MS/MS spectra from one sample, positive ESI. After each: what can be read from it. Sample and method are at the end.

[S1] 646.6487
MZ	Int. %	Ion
239.1244	1
252.2681	5	C17H34N+
264.2671	44	C18H34N+
278.2854	4	C19H36N+
282.2804	9	C18H36NO+
292.2991	3	C20H38N+
292.3177	1
369.3392	1
369.3609	1
370.3546	2
616.6323	4
628.6374	12	C43H82NO+
644.6004	1
646.6470	100	C43H84NO2+ precursor
-> The ion is C43H84NO2+. Confidence 1.00. RT = 9.1 min

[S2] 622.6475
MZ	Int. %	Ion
233.2344	1
254.2887	1
268.2997	29	C18H38N+
286.3105	5	C18H40NO+
340.3558	2	C22H46NO+
354.3712	7	C23H48NO+
562.6807	1
604.6393	33	C41H82NO+
622.6503	100	C41H84NO2+ precursor
-> Ion C41H84NO2+, likely [M+H]+ of C41H83NO2; structure open. Class: Fatty Acyls. Confidence 0.99. RT = 9.2 min.
Possible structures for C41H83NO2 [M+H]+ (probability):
  CCCCCCCCCCCCCCCCCCCCCCC(=O)NC(C)C(O)CCCCCCCCCCCCCCC (in silico) 0.19
  none of these 0.81

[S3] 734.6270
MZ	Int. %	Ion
135.1185	5
184.0735	33	C9H12O4+•
327.0766	6
337.2709	5
369.3519	22	C27H45+
435.3429	8
437.3666	11
461.3589	5
463.3684	11	C28H49NO4+•
549.4849	5	C35H65O4+
575.5048	28	C37H67O4+
609.2478	6
699.6323	6
734.6339	100	C45H84NO6+ precursor
-> Formula only (level 4): ion C45H84NO6+; adduct uncertain. RT = 9.2 min

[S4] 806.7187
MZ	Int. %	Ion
88.1131	9	C5H14N+
184.0721	92	C9H12O4+•
265.2509	9	C18H33O+
414.2711	9
415.2142	12
495.4431	15	C31H59O4+
547.4907	11	C32H67O6+
549.4807	23
575.5026	100	C37H67O4+
577.5101	44	C36H67NO4+•
603.5359	56	C39H71O4+
623.4893	9
747.4937	29
771.6555	22
-> Precursor ion composition C50H96NO6+; no structure assigned. RT = 9.3 min

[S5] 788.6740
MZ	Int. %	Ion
184.0724	12	C9H12O4+•
489.3932	9	C31H53O4+
491.4077	10	C31H55O4+
493.4213	6
517.4232	5	C33H57O4+
543.4374	2	C35H59O4+
545.4606	2	C35H61O4+
547.4702	3	C35H63O4+
571.4618	3	C36H61NO4+•
573.4861	10	C37H65O4+
575.5012	5	C37H67O4+
601.5167	16	C39H69O4+
771.6552	4	C49H87O6+
788.6706	100	C49H90NO6+ precursor
-> Level 4: C49H90NO6+. RT = 9.5 min

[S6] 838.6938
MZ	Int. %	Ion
493.4194	3
517.4208	4
541.4222	4	C35H57O4+
551.5054	5	C35H67O4+
565.4831	17	C35H65O5+
573.4878	4	C37H65O4+
597.4857	2	C39H65O4+
599.5033	15	C39H67O4+
601.5148	6	C39H69O4+
623.4984	2
761.5007	8
773.5441	4
821.6577	7
838.6873	100	C53H92NO6+ precursor
-> The ion is C53H92NO6+. Class: Glycerolipids. Confidence 0.97. RT = 9.5 min

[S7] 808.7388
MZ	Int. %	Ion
88.1140	28
184.0734	83	C9H12O4+•
521.4548	19	C33H61O4+
523.4687	27	C33H63O4+
549.4908	69	C35H65O4+
551.4975	16
577.5190	100	C37H69O4+
625.5166	37
707.6027	11
749.5055	54
750.6345	10
775.5834	10
775.6049	17
791.6207	13
-> Formula only (level 4): ion C50H98NO6+; adduct uncertain. RT = 9.6 min

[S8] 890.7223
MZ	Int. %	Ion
569.4550	1
571.4703	3
575.5033	4
577.5192	9	C37H69O4+
591.4969	100	C37H67O5+
593.4573	1
593.5141	4
595.4650	3
597.4914	2
603.5327	38	C39H71O4+
617.5115	17	C39H69O5+
873.6899	1
873.7524	9
-> Best ion formula, uncertain: C57H96NO6+. RT = 9.6 min

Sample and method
Source: Homo sapiens
Study design: Plasma lipidomics of patients with metabolic syndrome across several clinic visits, compared with control subjects. Pooled plasma, experiment pools and lipid standards serve as quality controls.
Material: plasma
Time: visit 1
Clinical group: metabolic syndrome
Title: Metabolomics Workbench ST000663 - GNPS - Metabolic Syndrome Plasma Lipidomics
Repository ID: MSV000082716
